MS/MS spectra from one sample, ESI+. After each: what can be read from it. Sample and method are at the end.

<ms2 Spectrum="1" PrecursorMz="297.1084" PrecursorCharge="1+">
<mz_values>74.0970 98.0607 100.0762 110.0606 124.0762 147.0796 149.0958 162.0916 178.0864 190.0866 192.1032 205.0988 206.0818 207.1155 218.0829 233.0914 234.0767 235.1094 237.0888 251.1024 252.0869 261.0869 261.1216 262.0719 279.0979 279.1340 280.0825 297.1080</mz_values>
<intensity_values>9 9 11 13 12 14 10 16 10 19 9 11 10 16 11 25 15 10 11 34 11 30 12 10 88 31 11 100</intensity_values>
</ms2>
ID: Composition C13H17N2O6+; not identified further. Retention 1.2 min.
Assigned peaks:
  m/z 74.0970 C4H12N+
  m/z 98.0607 C5H8NO+ (loss of C8H9NO5)
  m/z 100.0762 C5H10NO+ (loss of C8H7NO5)
  m/z 110.0606 C6H8NO+ (loss of C7H9NO5)
  m/z 124.0762 C7H10NO+ (loss of C6H7NO5)
  m/z 149.0958 C10H13O+ (loss of C3H4N2O5)
  m/z 162.0916 C10H12NO+ (loss of C3H5NO5)
  m/z 178.0864 C10H12NO2+ (loss of C3H5NO4)
  m/z 190.0866 C11H12NO2+ (loss of C2H5NO4)
  m/z 192.1032 C11H14NO2+ (loss of C2H3NO4)
  m/z 205.0988 C11H13N2O2+ (loss of C2H4O4)
  m/z 206.0818 C11H12NO3+ (loss of C2H5NO3)
  m/z 234.0767 C12H12NO4+ (loss of CH5NO2)
  m/z 235.1094 C12H15N2O3+ (loss of CH2O3)
  m/z 252.0869 C12H14NO5+ (loss of CH3NO)
  m/z 261.0869 C13H13N2O4+ (loss of 2 H2O)
  m/z 262.0719 C13H12NO5+ (loss of H2O + NH3)
  m/z 279.0979 C13H15N2O5+ (loss of H2O)
  m/z 280.0825 C13H14NO6+ (loss of NH3)
  m/z 297.1080 C13H17N2O6+ precursor

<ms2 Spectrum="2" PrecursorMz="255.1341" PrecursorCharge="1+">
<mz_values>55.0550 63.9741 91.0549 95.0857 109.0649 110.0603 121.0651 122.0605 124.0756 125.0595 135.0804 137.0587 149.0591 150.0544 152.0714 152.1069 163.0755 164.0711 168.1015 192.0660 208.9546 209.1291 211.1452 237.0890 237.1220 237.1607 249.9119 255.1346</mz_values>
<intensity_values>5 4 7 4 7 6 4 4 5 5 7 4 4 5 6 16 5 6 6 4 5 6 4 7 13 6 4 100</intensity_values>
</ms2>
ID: Composition C12H19N2O4+; not identified further. Retention 1.3 min.
Assigned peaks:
  m/z 55.0550 C4H7+
  m/z 91.0549 C7H7+ (loss of C5H12N2O4)
  m/z 95.0857 C7H11+ (loss of C5H8N2O4)
  m/z 109.0649 C7H9O+ (loss of C5H10N2O3)
  m/z 110.0603 C6H8NO+ (loss of C6H11NO3)
  m/z 121.0651 C8H9O+ (loss of C4H10N2O3)
  m/z 122.0605 C7H8NO+ (loss of C5H11NO3)
  m/z 124.0756 C7H10NO+ (loss of C5H9NO3)
  m/z 125.0595 C7H9O2+ (loss of C5H10N2O2)
  m/z 135.0804 C9H11O+ (loss of C3H8N2O3)
  m/z 152.0714 C8H10NO2+ (loss of C4H9NO2)
  m/z 152.1069 C9H14NO+ (loss of C3H5NO3)
  m/z 163.0755 C10H11O2+ (loss of C2H8N2O2)
  m/z 164.0711 C9H10NO2+ (loss of C3H9NO2)
  m/z 168.1015 C9H14NO2+ (loss of C3H5NO2)
  m/z 192.0660 C10H10NO3+ (loss of C2H9NO)
  m/z 209.1291 C11H17N2O2+ (loss of CH2O2)
  m/z 211.1452 C11H19N2O2+ (loss of CO2)
  m/z 255.1346 C12H19N2O4+ precursor

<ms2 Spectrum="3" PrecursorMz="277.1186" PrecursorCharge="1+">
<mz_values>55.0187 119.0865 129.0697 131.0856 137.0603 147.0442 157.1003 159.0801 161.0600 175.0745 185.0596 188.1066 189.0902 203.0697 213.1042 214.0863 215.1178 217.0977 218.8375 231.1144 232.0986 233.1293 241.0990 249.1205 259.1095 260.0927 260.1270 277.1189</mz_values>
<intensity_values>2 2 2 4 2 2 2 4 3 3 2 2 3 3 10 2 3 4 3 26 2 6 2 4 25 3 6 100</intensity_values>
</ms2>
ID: Composition C14H17N2O4+; not identified further. Retention 1.4 min.
Assigned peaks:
  m/z 55.0187 C3H3O+
  m/z 119.0865 C9H11+ (loss of C5H6N2O4)
  m/z 129.0697 C10H9+ (loss of C4H8N2O4)
  m/z 131.0856 C10H11+ (loss of C4H6N2O4)
  m/z 137.0603 C8H9O2+ (loss of C6H8N2O2)
  m/z 147.0442 C9H7O2+ (loss of C5H10N2O2)
  m/z 159.0801 C11H11O+ (loss of C3H6N2O3)
  m/z 161.0600 C10H9O2+ (loss of C4H8N2O2)
  m/z 185.0596 C12H9O2+ (loss of C2H8N2O2)
  m/z 188.1066 C12H14NO+ (loss of C2H3NO3)
  m/z 214.0863 C13H12NO2+ (loss of CH5NO2)
  m/z 215.1178 C13H15N2O+ (loss of CH2O3)
  m/z 217.0977 C12H13N2O2+ (loss of C2H4O2)
  m/z 231.1144 C13H15N2O2+ (loss of CH2O2)
  m/z 233.1293 C13H17N2O2+ (loss of CO2)
  m/z 259.1095 C14H15N2O3+ (loss of H2O)
  m/z 260.0927 C14H14NO4+ (loss of NH3)
  m/z 277.1189 C14H17N2O4+ precursor

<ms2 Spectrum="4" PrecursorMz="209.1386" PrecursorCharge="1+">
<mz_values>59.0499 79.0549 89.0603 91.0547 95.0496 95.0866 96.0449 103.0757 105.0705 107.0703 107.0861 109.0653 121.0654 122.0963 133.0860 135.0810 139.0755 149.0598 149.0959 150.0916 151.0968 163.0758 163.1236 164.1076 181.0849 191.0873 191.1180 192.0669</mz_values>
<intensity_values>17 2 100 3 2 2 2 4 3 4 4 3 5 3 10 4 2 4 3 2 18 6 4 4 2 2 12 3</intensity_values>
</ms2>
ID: Ion C9H21O5+, likely [M+H]+ of C9H20O5; structure open. Class: Organooxygen compounds. Retention 1.8 min.
Assigned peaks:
  m/z 59.0499 C3H7O+ (loss of C6H14O4)
  m/z 89.0603 C4H9O2+ (loss of C5H12O3)
  m/z 107.0861 C8H11+ (loss of CH10O5)
  m/z 121.0654 C8H9O+ (loss of CH12O4)
  m/z 133.0860 C6H13O3+ (loss of C3H8O2)
  m/z 151.0968 C6H15O4+ (loss of C3H6O)
Possible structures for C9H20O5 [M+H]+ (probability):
  0.05 2-[2-[2-(2-hydroxyethoxy)ethoxy]ethoxy]propan-1-ol, CC(CO)OCCOCCOCCO (in silico)
  0.05 1-[2-[2-(2-hydroxyethoxy)ethoxy]ethoxy]propan-1-ol, CCC(O)OCCOCCOCCO
  0.03 3-[2-[2-(2-hydroxyethoxy)ethoxy]ethoxy]propan-1-ol, OCCCOCCOCCOCCO (in silico)
  0.87 none of these

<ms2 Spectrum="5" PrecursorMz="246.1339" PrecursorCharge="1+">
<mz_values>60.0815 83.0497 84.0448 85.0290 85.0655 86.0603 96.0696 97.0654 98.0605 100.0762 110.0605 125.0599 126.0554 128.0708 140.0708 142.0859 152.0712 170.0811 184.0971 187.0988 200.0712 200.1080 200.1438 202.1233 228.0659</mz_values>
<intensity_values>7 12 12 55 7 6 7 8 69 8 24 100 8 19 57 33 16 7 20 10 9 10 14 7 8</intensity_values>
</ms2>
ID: acylcarnitine; CAR 4:1;O; C11H19NO5; [M+H]+. Retention 1.9 min.
Assigned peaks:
  m/z 60.0815 C3H10N+ (loss of C8H10O5)
  m/z 83.0497 C5H7O+ (loss of C6H13NO4)
  m/z 84.0448 C4H6NO+ (loss of C7H14O4)
  m/z 85.0290 C4H5O2+ (loss of C7H15NO3)
  m/z 85.0655 C5H9O+ (loss of C6H11NO4)
  m/z 86.0603 C4H8NO+ (loss of C7H12O4)
  m/z 97.0654 C6H9O+ (loss of C5H11NO4)
  m/z 98.0605 C5H8NO+ (loss of C6H12O4)
  m/z 100.0762 C5H10NO+ (loss of C6H10O4)
  m/z 110.0605 C6H8NO+ (loss of C5H12O4)
  m/z 125.0599 C7H9O2+ (loss of C4H11NO3)
  m/z 126.0554 C6H8NO2+ (loss of C5H12O3)
  m/z 128.0708 C6H10NO2+ (loss of C5H10O3)
  m/z 140.0708 C7H10NO2+ (loss of C4H10O3)
  m/z 142.0859 C7H12NO2+ (loss of C4H8O3)
  m/z 152.0712 C8H10NO2+ (loss of C3H10O3)
  m/z 170.0811 C8H12NO3+ (loss of C3H8O2)
  m/z 184.0971 C9H14NO3+ (loss of C2H6O2)

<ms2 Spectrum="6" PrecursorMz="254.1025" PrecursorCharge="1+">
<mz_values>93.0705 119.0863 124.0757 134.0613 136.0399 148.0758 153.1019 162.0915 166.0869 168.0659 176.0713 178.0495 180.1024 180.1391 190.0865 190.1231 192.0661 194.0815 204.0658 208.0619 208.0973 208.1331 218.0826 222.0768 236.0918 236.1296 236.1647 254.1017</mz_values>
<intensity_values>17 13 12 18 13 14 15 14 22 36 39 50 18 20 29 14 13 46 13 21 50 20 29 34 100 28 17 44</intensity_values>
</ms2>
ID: Composition C12H16NO5+; not identified further. Retention 2.1 min.
Assigned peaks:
  m/z 93.0705 C7H9+ (loss of C5H7NO5)
  m/z 119.0863 C9H11+ (loss of C3H5NO5)
  m/z 124.0757 C7H10NO+ (loss of C5H6O4)
  m/z 134.0613 C8H8NO+ (loss of C4H8O4)
  m/z 136.0399 C7H6NO2+ (loss of C5H10O3)
  m/z 148.0758 C9H10NO+ (loss of C3H6O4)
  m/z 162.0915 C10H12NO+ (loss of C2H4O4)
  m/z 166.0869 C9H12NO2+ (loss of C3H4O3)
  m/z 168.0659 C8H10NO3+ (loss of C4H6O2)
  m/z 176.0713 C10H10NO2+ (loss of C2H6O3)
  m/z 178.0495 C9H8NO3+ (loss of C3H8O2)
  m/z 180.1024 C10H14NO2+ (loss of C2H2O3)
  m/z 190.0865 C11H12NO2+ (loss of CH2O2 + H2O)
  m/z 192.0661 C10H10NO3+ (loss of C2H6O2)
  m/z 194.0815 C10H12NO3+ (loss of C2H4O2)
  m/z 204.0658 C11H10NO3+ (loss of CH6O2)
  m/z 208.0619 C10H10NO4+ (loss of C2H6O)
  m/z 208.0973 C11H14NO3+ (loss of CH2O2)
  m/z 218.0826 C12H12NO3+ (loss of 2 H2O)
  m/z 222.0768 C11H12NO4+ (loss of CH4O)
  m/z 236.0918 C12H14NO4+ (loss of H2O)
  m/z 254.1017 C12H16NO5+ precursor

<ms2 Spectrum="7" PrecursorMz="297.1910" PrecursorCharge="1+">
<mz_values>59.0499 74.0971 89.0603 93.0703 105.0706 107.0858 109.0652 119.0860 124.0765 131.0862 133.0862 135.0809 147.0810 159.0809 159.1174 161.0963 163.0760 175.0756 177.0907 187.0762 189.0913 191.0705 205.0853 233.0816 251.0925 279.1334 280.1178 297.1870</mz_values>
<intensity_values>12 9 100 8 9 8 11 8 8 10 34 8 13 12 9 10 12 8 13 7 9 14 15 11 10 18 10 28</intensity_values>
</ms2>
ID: Ion C13H29O7+, likely [M+H]+ of C13H28O7; structure open. Retention 2.6 min.
Assigned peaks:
  m/z 59.0499 C3H7O+
  m/z 89.0603 C4H9O2+
  m/z 93.0703 C7H9+
  m/z 105.0706 C8H9+ (loss of C5H20O7)
  m/z 107.0858 C8H11+ (loss of C5H18O7)
  m/z 109.0652 C7H9O+ (loss of C6H20O6)
  m/z 119.0860 C9H11+ (loss of C4H18O7)
  m/z 131.0862 C10H11+ (loss of C3H18O7)
  m/z 133.0862 C6H13O3+ (loss of C7H16O4)
  m/z 135.0809 C9H11O+ (loss of C4H18O6)
  m/z 147.0810 C10H11O+ (loss of C3H18O6)
  m/z 159.0809 C11H11O+ (loss of C2H18O6)
  m/z 159.1174 C12H15+ (loss of CH14O7)
  m/z 161.0963 C11H13O+ (loss of C2H16O6)
  m/z 163.0760 C10H11O2+ (loss of C3H18O5)

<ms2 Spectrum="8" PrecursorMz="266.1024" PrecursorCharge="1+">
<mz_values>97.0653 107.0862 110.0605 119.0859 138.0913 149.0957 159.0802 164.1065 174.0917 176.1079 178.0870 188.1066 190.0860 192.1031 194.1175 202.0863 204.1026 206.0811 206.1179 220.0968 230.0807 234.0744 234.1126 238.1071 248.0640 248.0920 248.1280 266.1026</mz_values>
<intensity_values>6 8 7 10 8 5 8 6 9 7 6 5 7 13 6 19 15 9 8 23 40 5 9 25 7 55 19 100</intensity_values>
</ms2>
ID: Composition C13H16NO5+; not identified further. Retention 2.8 min.
Assigned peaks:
  m/z 97.0653 C6H9O+ (loss of C7H7NO4)
  m/z 107.0862 C8H11+ (loss of C5H5NO5)
  m/z 110.0605 C6H8NO+ (loss of C7H8O4)
  m/z 119.0859 C9H11+ (loss of C4H5NO5)
  m/z 138.0913 C8H12NO+ (loss of C5H4O4)
  m/z 149.0957 C10H13O+ (loss of C3H3NO4)
  m/z 159.0802 C11H11O+ (loss of C2H5NO4)
  m/z 174.0917 C11H12NO+ (loss of C2H4O4)
  m/z 176.1079 C11H14NO+ (loss of C2H2O4)
  m/z 178.0870 C10H12NO2+ (loss of C3H4O3)
  m/z 190.0860 C11H12NO2+ (loss of C2H4O3)
  m/z 192.1031 C11H14NO2+ (loss of C2H2O3)
  m/z 194.1175 C11H16NO2+ (loss of C2O3)
  m/z 202.0863 C12H12NO2+ (loss of CH2O2 + H2O)
  m/z 204.1026 C12H14NO2+ (loss of CH2O3)
  m/z 206.0811 C11H12NO3+ (loss of C2H4O2)
  m/z 220.0968 C12H14NO3+ (loss of CH2O2)
  m/z 248.0920 C13H14NO4+ (loss of H2O)
  m/z 266.1026 C13H16NO5+ precursor

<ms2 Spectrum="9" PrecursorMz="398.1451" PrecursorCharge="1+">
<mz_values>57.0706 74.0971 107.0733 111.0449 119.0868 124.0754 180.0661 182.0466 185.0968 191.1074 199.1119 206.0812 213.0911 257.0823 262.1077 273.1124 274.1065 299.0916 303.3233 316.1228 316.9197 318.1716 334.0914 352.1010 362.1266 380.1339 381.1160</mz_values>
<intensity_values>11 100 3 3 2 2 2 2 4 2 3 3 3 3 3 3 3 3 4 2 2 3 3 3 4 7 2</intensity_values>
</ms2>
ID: Best ion formula, uncertain: C18H24NO9+. Another ion of the same compound would help confirm this. Retention 2.8 min.
Assigned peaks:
  m/z 57.0706 C4H9+
  m/z 74.0971 C4H12N+

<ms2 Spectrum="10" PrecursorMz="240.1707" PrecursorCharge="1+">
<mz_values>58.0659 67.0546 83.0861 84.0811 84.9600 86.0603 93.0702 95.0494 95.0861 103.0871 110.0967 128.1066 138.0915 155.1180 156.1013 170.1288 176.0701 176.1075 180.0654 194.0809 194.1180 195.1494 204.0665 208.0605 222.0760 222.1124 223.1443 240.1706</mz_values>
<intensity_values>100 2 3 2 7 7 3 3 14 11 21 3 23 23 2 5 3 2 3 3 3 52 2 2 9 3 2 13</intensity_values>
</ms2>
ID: Composition C12H22N3O2+; not identified further. Retention 3.0 min.
Assigned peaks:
  m/z 58.0659 C3H8N+ (loss of C9H14N2O2)
  m/z 86.0603 C4H8NO+ (loss of C8H14N2O)
  m/z 95.0861 C7H11+ (loss of C5H11N3O2)
  m/z 103.0871 C4H11N2O+ (loss of C8H11NO)
  m/z 110.0967 C7H12N+ (loss of C5H10N2O2)
  m/z 138.0915 C8H12NO+ (loss of C4H10N2O)
  m/z 155.1180 C8H15N2O+ (loss of C4H7NO)
  m/z 170.1288 C8H16N3O+ (loss of C4H6O)
  m/z 195.1494 C11H19N2O+ (loss of CH3NO)
  m/z 240.1706 C12H22N3O2+ precursor

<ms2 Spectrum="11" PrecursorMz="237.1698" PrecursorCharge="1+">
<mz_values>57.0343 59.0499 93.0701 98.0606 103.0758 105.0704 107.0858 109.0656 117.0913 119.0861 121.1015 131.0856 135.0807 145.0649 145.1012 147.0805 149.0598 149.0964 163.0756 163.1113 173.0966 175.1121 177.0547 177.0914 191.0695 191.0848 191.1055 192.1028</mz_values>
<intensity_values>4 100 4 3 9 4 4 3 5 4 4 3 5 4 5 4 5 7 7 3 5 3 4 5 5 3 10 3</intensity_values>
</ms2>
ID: Ion C11H25O5+, likely [M+H]+ of C11H24O5; structure open. Class: Organooxygen compounds. Retention 3.2 min.
Assigned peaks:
  m/z 59.0499 C3H7O+ (loss of C8H18O4)
  m/z 93.0701 C7H9+ (loss of C4H16O5)
  m/z 103.0758 C5H11O2+ (loss of C6H14O3)
  m/z 105.0704 C8H9+ (loss of C3H16O5)
  m/z 107.0858 C8H11+ (loss of C3H14O5)
  m/z 117.0913 C6H13O2+ (loss of C5H12O3)
  m/z 119.0861 C9H11+ (loss of C2H14O5)
  m/z 135.0807 C9H11O+ (loss of C2H14O4)
  m/z 149.0964 C10H13O+ (loss of CH12O4)

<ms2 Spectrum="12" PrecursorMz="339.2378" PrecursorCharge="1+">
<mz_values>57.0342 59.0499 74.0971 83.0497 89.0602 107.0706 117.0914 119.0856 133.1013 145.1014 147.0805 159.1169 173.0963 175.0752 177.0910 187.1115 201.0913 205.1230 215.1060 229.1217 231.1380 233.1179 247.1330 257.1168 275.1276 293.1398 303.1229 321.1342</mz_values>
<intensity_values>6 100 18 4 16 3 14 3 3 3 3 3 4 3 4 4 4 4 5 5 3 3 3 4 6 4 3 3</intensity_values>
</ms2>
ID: Ion C16H35O7+, likely [M+H]+ of C16H34O7; structure open. Retention 4.3 min.
Assigned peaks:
  m/z 57.0342 C3H5O+
  m/z 59.0499 C3H7O+
  m/z 89.0602 C4H9O2+
  m/z 117.0914 C6H13O2+
  m/z 173.0963 C12H13O+ (loss of C4H22O6)

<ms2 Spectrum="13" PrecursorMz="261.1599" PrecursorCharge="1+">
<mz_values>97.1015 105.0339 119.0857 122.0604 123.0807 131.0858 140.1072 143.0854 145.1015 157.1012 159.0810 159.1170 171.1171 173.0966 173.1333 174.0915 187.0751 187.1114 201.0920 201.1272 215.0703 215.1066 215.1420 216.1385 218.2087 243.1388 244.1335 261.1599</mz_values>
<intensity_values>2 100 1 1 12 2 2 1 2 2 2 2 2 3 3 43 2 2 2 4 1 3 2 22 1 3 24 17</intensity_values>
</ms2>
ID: Composition C15H21N2O2+; not identified further. Retention 4.6 min.
Assigned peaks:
  m/z 105.0339 C7H5O+ (loss of C8H16N2O)
  m/z 123.0807 C8H11O+ (loss of C7H10N2O)
  m/z 174.0915 C11H12NO+ (loss of C4H9NO)
  m/z 201.1272 C14H17O+ (loss of CH4N2O)
  m/z 216.1385 C14H18NO+ (loss of CH3NO)
  m/z 244.1335 C15H18NO2+ (loss of NH3)
  m/z 261.1599 C15H21N2O2+ precursor

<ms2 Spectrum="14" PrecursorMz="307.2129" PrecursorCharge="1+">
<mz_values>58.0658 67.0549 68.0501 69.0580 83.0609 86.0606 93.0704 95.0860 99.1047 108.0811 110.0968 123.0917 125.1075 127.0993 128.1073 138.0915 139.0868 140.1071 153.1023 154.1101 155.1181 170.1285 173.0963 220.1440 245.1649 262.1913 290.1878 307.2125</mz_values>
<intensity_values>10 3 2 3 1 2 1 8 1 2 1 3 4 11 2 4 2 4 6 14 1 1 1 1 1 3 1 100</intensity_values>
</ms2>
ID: Formula only (level 4): ion C16H27N4O2+; adduct uncertain. Retention 5.1 min.
Assigned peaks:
  m/z 58.0658 C3H8N+
  m/z 67.0549 C5H7+
  m/z 68.0501 C4H6N+
  m/z 83.0609 C4H7N2+
  m/z 86.0606 C4H8NO+
  m/z 93.0704 C7H9+
  m/z 95.0860 C7H11+
  m/z 108.0811 C7H10N+ (loss of C9H17N3O2)
  m/z 110.0968 C7H12N+ (loss of C9H15N3O2)
  m/z 123.0917 C7H11N2+ (loss of C9H16N2O2)
  m/z 125.1075 C7H13N2+ (loss of C9H14N2O2)
  m/z 128.1073 C7H14NO+ (loss of C9H13N3O)
  m/z 138.0915 C8H12NO+ (loss of C8H15N3O)
  m/z 139.0868 C7H11N2O+ (loss of C9H16N2O)
  m/z 140.1071 C8H14NO+ (loss of C8H13N3O)
  m/z 153.1023 C8H13N2O+ (loss of C8H14N2O)
  m/z 155.1181 C8H15N2O+ (loss of C8H12N2O)
  m/z 170.1285 C8H16N3O+ (loss of C8H11NO)
  m/z 173.0963 C12H13O+ (loss of C4H14N4O)
  m/z 245.1649 C15H21N2O+ (loss of CH6N2O)
  m/z 262.1913 C15H24N3O+ (loss of CH3NO)
  m/z 290.1878 C16H24N3O2+ (loss of NH3)
  m/z 307.2125 C16H27N4O2+ precursor

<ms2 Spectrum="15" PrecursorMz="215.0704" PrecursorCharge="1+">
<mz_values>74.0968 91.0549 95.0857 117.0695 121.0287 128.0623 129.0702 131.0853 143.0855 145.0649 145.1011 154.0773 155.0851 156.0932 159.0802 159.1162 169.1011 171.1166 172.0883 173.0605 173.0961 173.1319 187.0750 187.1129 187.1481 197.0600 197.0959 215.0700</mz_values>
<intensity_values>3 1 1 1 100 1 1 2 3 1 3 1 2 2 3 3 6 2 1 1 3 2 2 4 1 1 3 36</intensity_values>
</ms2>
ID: Ion C13H11O3+, likely [M+H]+ of C13H10O3; structure open. Retention 5.1 min.
Assigned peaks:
  m/z 121.0287 C7H5O2+ (loss of C6H6O)
  m/z 215.0700 C13H11O3+ precursor
Possible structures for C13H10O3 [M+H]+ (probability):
  0.15 Phenyl salicylate, O=C(Oc1ccccc1)c1ccccc1O
  0.05 4,4'-Dihydroxybenzophenone, O=C(c1ccc(O)cc1)c1ccc(O)cc1
  0.80 none of these

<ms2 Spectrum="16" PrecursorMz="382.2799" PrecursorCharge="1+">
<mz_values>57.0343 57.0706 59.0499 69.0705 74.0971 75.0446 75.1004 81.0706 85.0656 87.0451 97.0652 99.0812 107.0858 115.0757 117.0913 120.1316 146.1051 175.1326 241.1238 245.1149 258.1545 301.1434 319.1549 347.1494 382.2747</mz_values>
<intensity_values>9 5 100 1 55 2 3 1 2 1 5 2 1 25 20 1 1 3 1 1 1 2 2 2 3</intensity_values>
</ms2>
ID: Composition C18H40NO7+; not identified further. Retention 5.6 min.
Assigned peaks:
  m/z 57.0343 C3H5O+
  m/z 57.0706 C4H9+
  m/z 59.0499 C3H7O+
  m/z 97.0652 C6H9O+
  m/z 115.0757 C6H11O2+
  m/z 117.0913 C6H13O2+

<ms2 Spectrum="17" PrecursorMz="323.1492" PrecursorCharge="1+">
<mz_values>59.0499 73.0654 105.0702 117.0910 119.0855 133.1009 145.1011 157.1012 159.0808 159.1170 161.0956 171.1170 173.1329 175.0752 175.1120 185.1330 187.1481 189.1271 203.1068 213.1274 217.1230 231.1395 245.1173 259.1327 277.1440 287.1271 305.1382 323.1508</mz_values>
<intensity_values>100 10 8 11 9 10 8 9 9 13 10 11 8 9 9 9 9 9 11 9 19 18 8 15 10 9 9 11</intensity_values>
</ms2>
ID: Ion C17H23O6+, likely [M+H]+ of C17H22O6; structure open. Retention 5.7 min.
Assigned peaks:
  m/z 59.0499 C3H7O+
  m/z 73.0654 C4H9O+
  m/z 105.0702 C8H9+
  m/z 117.0910 C6H13O2+
  m/z 119.0855 C9H11+
  m/z 133.1009 C10H13+ (loss of C7H10O6)
  m/z 145.1011 C11H13+ (loss of C6H10O6)
  m/z 157.1012 C12H13+ (loss of C5H10O6)
  m/z 159.0808 C11H11O+ (loss of C6H12O5)
  m/z 159.1170 C12H15+ (loss of C5H8O6)
  m/z 171.1170 C13H15+ (loss of C4H8O6)
  m/z 173.1329 C13H17+ (loss of C4H6O6)
  m/z 175.0752 C11H11O2+ (loss of C6H12O4)
  m/z 175.1120 C12H15O+ (loss of C5H8O5)
  m/z 185.1330 C14H17+ (loss of C3H6O6)
  m/z 187.1481 C14H19+ (loss of C3H4O6)
  m/z 189.1271 C13H17O+ (loss of C4H6O5)
  m/z 203.1068 C13H15O2+ (loss of C4H8O4)
  m/z 213.1274 C15H17O+ (loss of C2H6O5)
  m/z 217.1230 C14H17O2+ (loss of C3H6O4)
  m/z 231.1395 C15H19O2+ (loss of C2H4O4)
  m/z 245.1173 C15H17O3+ (loss of C2H6O3)
  m/z 277.1440 C16H21O4+ (loss of CH2O2)
  m/z 323.1508 C17H23O6+ precursor

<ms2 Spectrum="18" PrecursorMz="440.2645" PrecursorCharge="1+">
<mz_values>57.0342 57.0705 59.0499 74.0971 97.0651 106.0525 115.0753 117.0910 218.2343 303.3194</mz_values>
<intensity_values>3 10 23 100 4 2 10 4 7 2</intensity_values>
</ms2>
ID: Formula only (level 4): ion C23H38NO7+; adduct uncertain. Retention 6.5 min.
Assigned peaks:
  m/z 57.0705 C4H9+
  m/z 59.0499 C3H7O+
  m/z 97.0651 C6H9O+
  m/z 115.0753 C6H11O2+

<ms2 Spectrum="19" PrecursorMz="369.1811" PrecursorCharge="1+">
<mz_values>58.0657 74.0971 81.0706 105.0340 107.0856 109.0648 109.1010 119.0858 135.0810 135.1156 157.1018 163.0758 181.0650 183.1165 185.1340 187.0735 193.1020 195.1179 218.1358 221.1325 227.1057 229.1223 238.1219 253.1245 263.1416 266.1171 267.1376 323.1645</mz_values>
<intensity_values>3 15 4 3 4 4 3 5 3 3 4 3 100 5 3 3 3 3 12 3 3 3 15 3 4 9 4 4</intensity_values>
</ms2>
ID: Ion C21H25N2O4+, likely [M+H]+ of C21H24N2O4; structure open. Retention 6.7 min.
Assigned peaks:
  m/z 74.0971 C4H12N+
  m/z 119.0858 C9H11+
  m/z 181.0650 C13H9O+ (loss of C8H16N2O3)
  m/z 183.1165 C14H15+ (loss of C7H10N2O4)

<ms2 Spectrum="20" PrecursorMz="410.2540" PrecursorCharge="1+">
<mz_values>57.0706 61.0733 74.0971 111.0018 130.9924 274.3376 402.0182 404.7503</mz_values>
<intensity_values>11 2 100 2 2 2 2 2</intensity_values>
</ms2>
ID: Composition C22H36NO6+; not identified further. Retention 6.9 min.
Assigned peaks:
  m/z 57.0706 C4H9+
  m/z 74.0971 C4H12N+
Possible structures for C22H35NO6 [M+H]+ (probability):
  0.11 CCCN(C)C(=O)C(Cc1cc(OCC(C)C)c(O)c(OCC(C)C)c1)OC=O
  0.06 CCCCNC(=O)C1OC2OC3(CCCCC3)OC2C2OC3(CCCCC3)OC12
  0.83 none of these

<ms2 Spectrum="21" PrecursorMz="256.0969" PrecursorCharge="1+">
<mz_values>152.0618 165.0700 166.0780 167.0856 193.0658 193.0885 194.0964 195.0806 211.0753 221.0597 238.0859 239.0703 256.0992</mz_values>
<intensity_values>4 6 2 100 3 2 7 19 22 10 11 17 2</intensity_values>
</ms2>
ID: Composition C15H14NO3+; not identified further. Retention 7.0 min.
Assigned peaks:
  m/z 165.0700 C13H9+ (loss of C2H5NO3)
  m/z 167.0856 C13H11+ (loss of C2H3NO3)
  m/z 194.0964 C14H12N+ (loss of CH2O3)
  m/z 195.0806 C14H11O+ (loss of CH3NO2)
  m/z 211.0753 C14H11O2+ (loss of CH3NO)
  m/z 221.0597 C15H9O2+ (loss of H2O + NH3)
  m/z 239.0703 C15H11O3+ (loss of NH3)
  m/z 256.0992 C15H14NO3+ precursor

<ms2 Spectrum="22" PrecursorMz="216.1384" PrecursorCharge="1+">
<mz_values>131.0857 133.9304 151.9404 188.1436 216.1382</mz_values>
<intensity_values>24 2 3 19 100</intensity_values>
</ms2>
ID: Composition C14H18NO+; not identified further. Retention 7.0 min.
Assigned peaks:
  m/z 131.0857 C10H11+ (loss of C4H7NO)
  m/z 188.1436 C13H18N+ (loss of CO)
  m/z 216.1382 C14H18NO+ precursor

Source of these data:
Source given for the study: environmental samples
Mass spectrometer: Q Exactive HF
Preparation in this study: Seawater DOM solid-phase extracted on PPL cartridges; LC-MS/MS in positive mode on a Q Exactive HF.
Setting: ocean cast 12
Extract: PPL solid-phase extraction
Material: seawater dissolved organic matter
Method: LC-MS/MS positive mode, Q Exactive HF
Data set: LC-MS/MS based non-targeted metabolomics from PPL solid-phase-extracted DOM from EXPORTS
Keywords: DOM, LC-MS/MS
